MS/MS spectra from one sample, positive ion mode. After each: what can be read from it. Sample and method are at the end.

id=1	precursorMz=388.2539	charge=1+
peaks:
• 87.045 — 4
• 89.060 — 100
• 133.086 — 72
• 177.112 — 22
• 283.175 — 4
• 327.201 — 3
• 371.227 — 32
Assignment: [M+NH4]+ of C16H34O9: Octaethylene glycol, OCCOCCOCCOCCOCCOCCOCCOCCO. Likely class: Organooxygen compounds. (p = 0.91). Retention time: 206 s.
Ranked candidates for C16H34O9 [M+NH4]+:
- Octaethylene glycol, OCCOCCOCCOCCOCCOCCOCCOCCO: 0.91
- something else: 0.09
Annotated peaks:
- m/z 371.227 C16H35O9+
- m/z 177.112 C8H17O4+
- m/z 133.086 C6H13O3+
- m/z 89.060 C4H9O2+
- m/z 87.045 C4H7O2+

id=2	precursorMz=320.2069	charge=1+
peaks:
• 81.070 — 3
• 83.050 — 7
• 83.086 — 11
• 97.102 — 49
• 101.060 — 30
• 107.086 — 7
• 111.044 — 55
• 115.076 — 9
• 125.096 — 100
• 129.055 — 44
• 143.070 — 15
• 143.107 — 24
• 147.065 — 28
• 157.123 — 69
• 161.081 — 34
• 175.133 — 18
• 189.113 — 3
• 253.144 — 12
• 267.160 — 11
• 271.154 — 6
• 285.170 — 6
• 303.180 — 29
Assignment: Composition C15H30NO6+; not identified further. Likely class: Fatty Acyls. (p = 1.00). Retention time: 229 s.
Annotated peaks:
- m/z 303.180 C15H27O6+
- m/z 285.170 C15H25O5+
- m/z 271.154 C14H23O5+
- m/z 267.160 C15H23O4+
- m/z 253.144 C14H21O4+
- m/z 175.133 C9H19O3+
- m/z 161.081 C7H13O4+
- m/z 157.123 C9H17O2+
- m/z 147.065 C6H11O4+
- m/z 143.107 C8H15O2+
- m/z 143.070 C7H11O3+
- m/z 129.055 C6H9O3+
- m/z 125.096 C8H13O+
- m/z 115.076 C6H11O2+
- m/z 111.044 C6H7O2+
- m/z 107.086 C8H11+
- m/z 101.060 C5H9O2+
- m/z 97.102 C7H13+
- m/z 83.086 C6H11+
- m/z 83.050 C5H7O+

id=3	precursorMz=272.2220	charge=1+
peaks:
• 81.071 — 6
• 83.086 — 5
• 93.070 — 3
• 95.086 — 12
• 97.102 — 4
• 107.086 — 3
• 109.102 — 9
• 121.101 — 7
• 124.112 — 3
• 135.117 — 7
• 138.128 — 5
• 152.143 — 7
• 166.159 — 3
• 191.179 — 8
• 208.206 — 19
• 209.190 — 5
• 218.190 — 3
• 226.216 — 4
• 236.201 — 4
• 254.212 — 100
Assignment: Likely formula C15H29NO3 ([M+H]+, ion C15H30NO3+). (p = 0.98). Retention time: 243 s.
Ranked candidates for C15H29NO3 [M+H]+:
- 15-amino-15-oxopentadecanoic acid, NC(=O)CCCCCCCCCCCCCC(=O)O (in silico): 0.16
- something else: 0.84
Annotated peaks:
- m/z 254.212 C15H28NO2+
- m/z 236.201 C15H26NO+
- m/z 226.216 C14H28NO+
- m/z 209.190 C14H25O+
- m/z 208.206 C14H26N+
- m/z 191.179 C14H23+
- m/z 152.143 C10H18N+
- m/z 138.128 C9H16N+
- m/z 135.117 C10H15+
- m/z 121.101 C9H13+
- m/z 109.102 C8H13+
- m/z 95.086 C7H11+
- m/z 83.086 C6H11+
- m/z 81.071 C6H9+

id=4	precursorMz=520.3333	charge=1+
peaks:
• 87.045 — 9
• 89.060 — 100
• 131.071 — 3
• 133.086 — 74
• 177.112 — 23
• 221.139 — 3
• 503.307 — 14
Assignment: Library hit: undecaethylene glycol; C22H46O12; [M+NH4]+; OCCOCCOCCOCCOCCOCCOCCOCCOCCOCCOCCO. Class: Organic oxygen compounds / Organooxygen compounds. Retention time: 244 s.
Annotated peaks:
- m/z 503.307 C22H47O12+
- m/z 221.139 C10H21O5+
- m/z 177.112 C8H17O4+
- m/z 133.086 C6H13O3+
- m/z 131.071 C6H11O3+
- m/z 89.060 C4H9O2+
- m/z 87.045 C4H7O2+

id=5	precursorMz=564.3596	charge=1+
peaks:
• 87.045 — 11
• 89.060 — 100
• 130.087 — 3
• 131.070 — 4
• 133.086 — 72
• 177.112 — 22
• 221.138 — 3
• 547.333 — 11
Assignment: C24H50O13, seen as [M+NH4]+. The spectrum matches dodecaethylene glycol, OCCOCCOCCOCCOCCOCCOCCOCCOCCOCCOCCOCCO (MSI level 2). Class: Organic oxygen compounds / Organooxygen compounds. Retention time: 255 s.
Annotated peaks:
- m/z 547.333 C24H51O13+
- m/z 221.138 C10H21O5+
- m/z 177.112 C8H17O4+
- m/z 133.086 C6H13O3+
- m/z 131.070 C6H11O3+
- m/z 89.060 C4H9O2+
- m/z 87.045 C4H7O2+

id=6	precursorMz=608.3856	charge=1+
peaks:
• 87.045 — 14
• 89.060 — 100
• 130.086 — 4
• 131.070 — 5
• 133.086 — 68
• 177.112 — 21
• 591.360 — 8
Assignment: C26H54O14, [M+NH4]+: HO-PEG13-OH or an isomer (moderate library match). OCCOCCOCCOCCOCCOCCOCCOCCOCCOCCOCCOCCOCCO. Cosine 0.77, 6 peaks. Retention time: 261 s.
Annotated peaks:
- m/z 177.112 C8H17O4+
- m/z 133.086 C6H13O3+
- m/z 89.060 C4H9O2+
- m/z 87.045 C4H7O2+

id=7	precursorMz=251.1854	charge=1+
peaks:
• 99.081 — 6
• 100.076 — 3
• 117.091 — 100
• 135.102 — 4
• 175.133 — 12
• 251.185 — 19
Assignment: Composition C12H27O5+; not identified further. Likely class: Organooxygen compounds. (p = 1.00). Retention time: 262 s.
Annotated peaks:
- m/z 251.185 C12H27O5+ (precursor)
- m/z 175.133 C9H19O3+
- m/z 117.091 C6H13O2+
- m/z 99.081 C6H11O+

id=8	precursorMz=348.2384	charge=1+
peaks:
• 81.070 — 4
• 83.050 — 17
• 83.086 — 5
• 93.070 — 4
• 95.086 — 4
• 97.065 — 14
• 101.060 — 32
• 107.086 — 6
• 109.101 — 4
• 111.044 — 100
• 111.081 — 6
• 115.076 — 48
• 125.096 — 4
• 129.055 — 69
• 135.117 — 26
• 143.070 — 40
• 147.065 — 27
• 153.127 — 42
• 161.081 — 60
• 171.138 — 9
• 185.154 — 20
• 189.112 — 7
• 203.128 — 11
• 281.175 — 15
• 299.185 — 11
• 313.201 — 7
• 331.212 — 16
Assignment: Likely formula C17H30O6 ([M+NH4]+, ion C17H34NO6+). Likely class: Fatty Acyls. (p = 1.00). Retention time: 266 s.
Annotated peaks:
- m/z 331.212 C17H31O6+
- m/z 313.201 C17H29O5+
- m/z 281.175 C16H25O4+
- m/z 203.128 C10H19O4+
- m/z 189.112 C9H17O4+
- m/z 185.154 C11H21O2+
- m/z 171.138 C10H19O2+
- m/z 161.081 C7H13O4+
- m/z 153.127 C10H17O+
- m/z 147.065 C6H11O4+
- m/z 143.070 C7H11O3+
- m/z 135.117 C10H15+
- m/z 129.055 C6H9O3+
- m/z 125.096 C8H13O+
- m/z 115.076 C6H11O2+
- m/z 111.081 C7H11O+
- m/z 111.044 C6H7O2+
- m/z 109.101 C8H13+
- m/z 107.086 C8H11+
- m/z 101.060 C5H9O2+
- m/z 97.065 C6H9O+
- m/z 95.086 C7H11+
- m/z 93.070 C7H9+
- m/z 83.086 C6H11+
- m/z 83.050 C5H7O+
- m/z 81.070 C6H9+

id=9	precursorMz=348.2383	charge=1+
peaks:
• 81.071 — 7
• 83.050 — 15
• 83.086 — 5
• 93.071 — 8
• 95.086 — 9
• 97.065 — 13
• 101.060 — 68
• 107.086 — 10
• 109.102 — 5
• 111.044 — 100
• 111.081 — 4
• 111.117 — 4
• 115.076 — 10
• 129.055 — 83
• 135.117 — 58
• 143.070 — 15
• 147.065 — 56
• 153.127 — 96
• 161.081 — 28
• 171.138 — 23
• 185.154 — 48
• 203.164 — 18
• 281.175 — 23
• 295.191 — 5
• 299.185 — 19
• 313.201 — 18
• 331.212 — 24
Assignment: Likely formula C17H30O6 ([M+NH4]+, ion C17H34NO6+). Likely class: Fatty Acyls. (p = 1.00). Retention time: 289 s.
Annotated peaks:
- m/z 331.212 C17H31O6+
- m/z 313.201 C17H29O5+
- m/z 299.185 C16H27O5+
- m/z 295.191 C17H27O4+
- m/z 281.175 C16H25O4+
- m/z 203.164 C11H23O3+
- m/z 185.154 C11H21O2+
- m/z 171.138 C10H19O2+
- m/z 161.081 C7H13O4+
- m/z 153.127 C10H17O+
- m/z 147.065 C6H11O4+
- m/z 143.070 C7H11O3+
- m/z 135.117 C10H15+
- m/z 129.055 C6H9O3+
- m/z 115.076 C6H11O2+
- m/z 111.117 C8H15+
- m/z 111.081 C7H11O+
- m/z 111.044 C6H7O2+
- m/z 109.102 C8H13+
- m/z 107.086 C8H11+
- m/z 101.060 C5H9O2+
- m/z 97.065 C6H9O+
- m/z 95.086 C7H11+
- m/z 93.071 C7H9+
- m/z 83.086 C6H11+
- m/z 83.050 C5H7O+
- m/z 81.071 C6H9+

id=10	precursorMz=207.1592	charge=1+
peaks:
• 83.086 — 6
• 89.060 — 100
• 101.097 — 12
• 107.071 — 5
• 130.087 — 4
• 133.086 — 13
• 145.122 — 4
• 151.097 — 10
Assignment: Composition C10H23O4+; not identified further. Likely class: Organooxygen compounds. (p = 1.00). Retention time: 298 s.
Annotated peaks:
- m/z 151.097 C6H15O4+
- m/z 133.086 C6H13O3+
- m/z 107.071 C4H11O3+
- m/z 101.097 C6H13O+
- m/z 89.060 C4H9O2+
- m/z 83.086 C6H11+

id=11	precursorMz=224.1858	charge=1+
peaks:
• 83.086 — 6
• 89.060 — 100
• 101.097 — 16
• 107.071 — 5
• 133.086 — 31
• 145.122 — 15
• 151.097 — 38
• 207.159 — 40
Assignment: [M+NH4]+ of C10H22O4: Triethylene glycol monobutyl ether, CCCCOCCOCCOCCO. Likely class: Organooxygen compounds. (p = 0.96). Retention time: 299 s.
Ranked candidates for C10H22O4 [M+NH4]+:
- Triethylene glycol monobutyl ether, CCCCOCCOCCOCCO: 0.96
- something else: 0.04
Annotated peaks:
- m/z 207.159 C10H23O4+
- m/z 151.097 C6H15O4+
- m/z 145.122 C8H17O2+
- m/z 107.071 C4H11O3+
- m/z 101.097 C6H13O+
- m/z 89.060 C4H9O2+
- m/z 83.086 C6H11+

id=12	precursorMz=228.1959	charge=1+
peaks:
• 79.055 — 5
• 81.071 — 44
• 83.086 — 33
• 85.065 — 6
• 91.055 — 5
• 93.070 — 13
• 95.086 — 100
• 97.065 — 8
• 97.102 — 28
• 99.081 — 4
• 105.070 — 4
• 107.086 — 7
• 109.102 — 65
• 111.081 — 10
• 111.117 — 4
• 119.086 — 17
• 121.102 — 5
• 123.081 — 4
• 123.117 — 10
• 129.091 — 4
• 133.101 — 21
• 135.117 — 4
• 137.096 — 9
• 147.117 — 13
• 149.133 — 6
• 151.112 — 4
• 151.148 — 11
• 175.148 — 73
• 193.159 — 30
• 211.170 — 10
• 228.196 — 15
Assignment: Composition C13H26NO2+; not identified further. Likely class: Fatty Acyls. (p = 1.00). Retention time: 321 s.
Annotated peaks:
- m/z 228.196 C13H26NO2+ (precursor)
- m/z 211.170 C13H23O2+
- m/z 193.159 C13H21O+
- m/z 175.148 C13H19+
- m/z 151.148 C11H19+
- m/z 149.133 C11H17+
- m/z 147.117 C11H15+
- m/z 135.117 C10H15+
- m/z 133.101 C10H13+
- m/z 123.117 C9H15+
- m/z 123.081 C8H11O+
- m/z 121.102 C9H13+
- m/z 119.086 C9H11+
- m/z 111.117 C8H15+
- m/z 111.081 C7H11O+
- m/z 109.102 C8H13+
- m/z 107.086 C8H11+
- m/z 97.102 C7H13+
- m/z 97.065 C6H9O+
- m/z 95.086 C7H11+
- m/z 93.070 C7H9+
- m/z 91.055 C7H7+
- m/z 85.065 C5H9O+
- m/z 83.086 C6H11+
- m/z 81.071 C6H9+
- m/z 79.055 C6H7+

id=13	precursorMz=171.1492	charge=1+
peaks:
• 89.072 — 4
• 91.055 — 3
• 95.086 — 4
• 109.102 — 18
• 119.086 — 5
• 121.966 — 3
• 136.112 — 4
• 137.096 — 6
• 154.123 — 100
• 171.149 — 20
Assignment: Likely formula C9H18N2O ([M+H]+, ion C9H19N2O+). (p = 0.73). Retention time: 328 s.
Ranked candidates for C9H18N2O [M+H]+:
- 2-[1-(aminomethyl)cyclohexyl]acetamide, NCC1(CC(N)=O)CCCCC1: 0.18
- 7-(3-aminopropyl)azepan-2-one, NCCCC1CCCCC(=O)N1: 0.03
- something else: 0.79
Annotated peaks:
- m/z 171.149 C9H19N2O+ (precursor)
- m/z 154.123 C9H16NO+
- m/z 109.102 C8H13+

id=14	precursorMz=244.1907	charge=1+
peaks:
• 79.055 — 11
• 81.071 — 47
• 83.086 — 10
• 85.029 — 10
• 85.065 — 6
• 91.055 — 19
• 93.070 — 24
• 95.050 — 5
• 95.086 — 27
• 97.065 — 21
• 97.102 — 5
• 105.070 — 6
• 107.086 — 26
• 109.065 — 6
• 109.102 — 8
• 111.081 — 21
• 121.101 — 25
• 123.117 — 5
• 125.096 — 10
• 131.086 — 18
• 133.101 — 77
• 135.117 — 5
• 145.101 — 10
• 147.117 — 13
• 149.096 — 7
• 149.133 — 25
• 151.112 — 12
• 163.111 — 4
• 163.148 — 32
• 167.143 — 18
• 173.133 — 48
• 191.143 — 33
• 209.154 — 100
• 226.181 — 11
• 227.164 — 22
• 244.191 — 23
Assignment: Composition C13H26NO3+; not identified further. (p = 1.00). Retention time: 356 s.
Ranked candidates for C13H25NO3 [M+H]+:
- 13-amino-13-oxotridecanoic acid, NC(=O)CCCCCCCCCCCC(=O)O (in silico): 0.13
- something else: 0.87
Annotated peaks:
- m/z 244.191 C13H26NO3+ (precursor)
- m/z 227.164 C13H23O3+
- m/z 226.181 C13H24NO2+
- m/z 209.154 C13H21O2+
- m/z 191.143 C13H19O+
- m/z 173.133 C13H17+
- m/z 167.143 C11H19O+
- m/z 163.148 C12H19+
- m/z 163.111 C11H15O+
- m/z 151.112 C10H15O+
- m/z 149.133 C11H17+
- m/z 149.096 C10H13O+
- m/z 147.117 C11H15+
- m/z 145.101 C11H13+
- m/z 135.117 C10H15+
- m/z 133.101 C10H13+
- m/z 131.086 C10H11+
- m/z 125.096 C8H13O+
- m/z 123.117 C9H15+
- m/z 121.101 C9H13+
- m/z 111.081 C7H11O+
- m/z 109.102 C8H13+
- m/z 109.065 C7H9O+
- m/z 107.086 C8H11+
- m/z 105.070 C8H9+
- m/z 97.102 C7H13+
- m/z 97.065 C6H9O+
- m/z 95.086 C7H11+
- m/z 95.050 C6H7O+
- m/z 93.070 C7H9+
- m/z 91.055 C7H7+
- m/z 85.065 C5H9O+
- m/z 85.029 C4H5O2+
- m/z 83.086 C6H11+
- m/z 81.071 C6H9+
- m/z 79.055 C6H7+

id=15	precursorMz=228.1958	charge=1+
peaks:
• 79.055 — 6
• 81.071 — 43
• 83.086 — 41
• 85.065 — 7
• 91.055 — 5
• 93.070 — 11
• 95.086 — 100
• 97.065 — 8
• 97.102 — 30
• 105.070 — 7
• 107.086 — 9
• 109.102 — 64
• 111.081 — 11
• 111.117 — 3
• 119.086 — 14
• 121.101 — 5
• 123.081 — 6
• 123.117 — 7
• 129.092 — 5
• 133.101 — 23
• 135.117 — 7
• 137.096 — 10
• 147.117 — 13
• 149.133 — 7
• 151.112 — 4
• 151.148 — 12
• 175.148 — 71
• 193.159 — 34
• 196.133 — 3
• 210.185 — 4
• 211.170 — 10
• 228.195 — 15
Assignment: Composition C13H26NO2+; not identified further. Likely class: Fatty Acyls. (p = 1.00). Retention time: 358 s.
Annotated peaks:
- m/z 228.195 C13H26NO2+ (precursor)
- m/z 211.170 C13H23O2+
- m/z 193.159 C13H21O+
- m/z 175.148 C13H19+
- m/z 151.148 C11H19+
- m/z 151.112 C10H15O+
- m/z 149.133 C11H17+
- m/z 147.117 C11H15+
- m/z 135.117 C10H15+
- m/z 133.101 C10H13+
- m/z 129.092 C7H13O2+
- m/z 123.117 C9H15+
- m/z 123.081 C8H11O+
- m/z 121.101 C9H13+
- m/z 119.086 C9H11+
- m/z 111.081 C7H11O+
- m/z 109.102 C8H13+
- m/z 107.086 C8H11+
- m/z 105.070 C8H9+
- m/z 97.102 C7H13+
- m/z 97.065 C6H9O+
- m/z 95.086 C7H11+
- m/z 93.070 C7H9+
- m/z 91.055 C7H7+
- m/z 85.065 C5H9O+
- m/z 83.086 C6H11+
- m/z 81.071 C6H9+
- m/z 79.055 C6H7+

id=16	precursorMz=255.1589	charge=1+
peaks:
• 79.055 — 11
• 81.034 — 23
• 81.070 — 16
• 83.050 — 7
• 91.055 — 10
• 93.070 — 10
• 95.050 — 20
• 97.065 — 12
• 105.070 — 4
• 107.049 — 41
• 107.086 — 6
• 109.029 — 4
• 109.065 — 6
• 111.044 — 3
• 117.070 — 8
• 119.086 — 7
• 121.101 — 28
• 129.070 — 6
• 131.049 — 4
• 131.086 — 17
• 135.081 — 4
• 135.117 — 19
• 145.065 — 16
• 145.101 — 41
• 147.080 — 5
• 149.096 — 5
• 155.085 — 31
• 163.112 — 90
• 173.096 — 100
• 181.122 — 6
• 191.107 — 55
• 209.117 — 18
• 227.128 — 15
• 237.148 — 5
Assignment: Composition C14H23O4+; not identified further. (p = 1.00). Retention time: 419 s.
Annotated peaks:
- m/z 227.128 C12H19O4+
- m/z 209.117 C12H17O3+
- m/z 191.107 C12H15O2+
- m/z 181.122 C11H17O2+
- m/z 173.096 C12H13O+
- m/z 163.112 C11H15O+
- m/z 155.085 C12H11+
- m/z 149.096 C10H13O+
- m/z 145.101 C11H13+
- m/z 135.117 C10H15+
- m/z 131.086 C10H11+
- m/z 131.049 C9H7O+
- m/z 129.070 C10H9+
- m/z 121.101 C9H13+
- m/z 119.086 C9H11+
- m/z 117.070 C9H9+
- m/z 109.065 C7H9O+
- m/z 107.086 C8H11+
- m/z 107.049 C7H7O+
- m/z 97.065 C6H9O+
- m/z 95.050 C6H7O+
- m/z 93.070 C7H9+
- m/z 91.055 C7H7+
- m/z 83.050 C5H7O+
- m/z 81.070 C6H9+
- m/z 81.034 C5H5O+
- m/z 79.055 C6H7+

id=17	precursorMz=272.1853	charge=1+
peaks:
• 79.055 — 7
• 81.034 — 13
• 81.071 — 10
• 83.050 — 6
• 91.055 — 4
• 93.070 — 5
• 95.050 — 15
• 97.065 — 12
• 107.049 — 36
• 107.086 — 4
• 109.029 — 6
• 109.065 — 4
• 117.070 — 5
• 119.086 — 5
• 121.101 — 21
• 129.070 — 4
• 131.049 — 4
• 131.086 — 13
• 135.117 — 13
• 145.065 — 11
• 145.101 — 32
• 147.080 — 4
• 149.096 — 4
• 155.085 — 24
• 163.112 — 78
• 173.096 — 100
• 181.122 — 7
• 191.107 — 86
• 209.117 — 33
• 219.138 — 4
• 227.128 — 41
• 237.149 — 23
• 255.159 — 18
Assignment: Composition C14H26NO4+; not identified further. (p = 1.00). Retention time: 420 s.
Annotated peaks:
- m/z 255.159 C14H23O4+
- m/z 237.149 C14H21O3+
- m/z 227.128 C12H19O4+
- m/z 219.138 C14H19O2+
- m/z 209.117 C12H17O3+
- m/z 191.107 C12H15O2+
- m/z 181.122 C11H17O2+
- m/z 173.096 C12H13O+
- m/z 163.112 C11H15O+
- m/z 155.085 C12H11+
- m/z 149.096 C10H13O+
- m/z 147.080 C10H11O+
- m/z 145.101 C11H13+
- m/z 145.065 C10H9O+
- m/z 135.117 C10H15+
- m/z 131.086 C10H11+
- m/z 121.101 C9H13+
- m/z 119.086 C9H11+
- m/z 117.070 C9H9+
- m/z 109.065 C7H9O+
- m/z 109.029 C6H5O2+
- m/z 107.049 C7H7O+
- m/z 97.065 C6H9O+
- m/z 95.050 C6H7O+
- m/z 93.070 C7H9+
- m/z 91.055 C7H7+
- m/z 83.050 C5H7O+
- m/z 81.071 C6H9+
- m/z 81.034 C5H5O+
- m/z 79.055 C6H7+

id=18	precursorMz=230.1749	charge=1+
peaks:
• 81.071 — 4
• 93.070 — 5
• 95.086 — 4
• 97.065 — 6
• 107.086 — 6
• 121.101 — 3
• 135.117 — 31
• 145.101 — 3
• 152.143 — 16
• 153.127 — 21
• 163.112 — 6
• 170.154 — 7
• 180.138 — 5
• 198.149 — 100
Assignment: Likely formula C12H23NO3 ([M+H]+, ion C12H24NO3+). Likely class: Fatty Acyls. (p = 1.00). Retention time: 424 s.
Annotated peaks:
- m/z 198.149 C11H20NO2+
- m/z 180.138 C11H18NO+
- m/z 170.154 C10H20NO+
- m/z 163.112 C11H15O+
- m/z 153.127 C10H17O+
- m/z 152.143 C10H18N+
- m/z 135.117 C10H15+
- m/z 107.086 C8H11+
- m/z 97.065 C6H9O+
- m/z 95.086 C7H11+
- m/z 93.070 C7H9+

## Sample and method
Acquired on: Q Exactive
This injection: method: basic mobile phase; run type: blank
Dataset: 2D-DOM I
Tags: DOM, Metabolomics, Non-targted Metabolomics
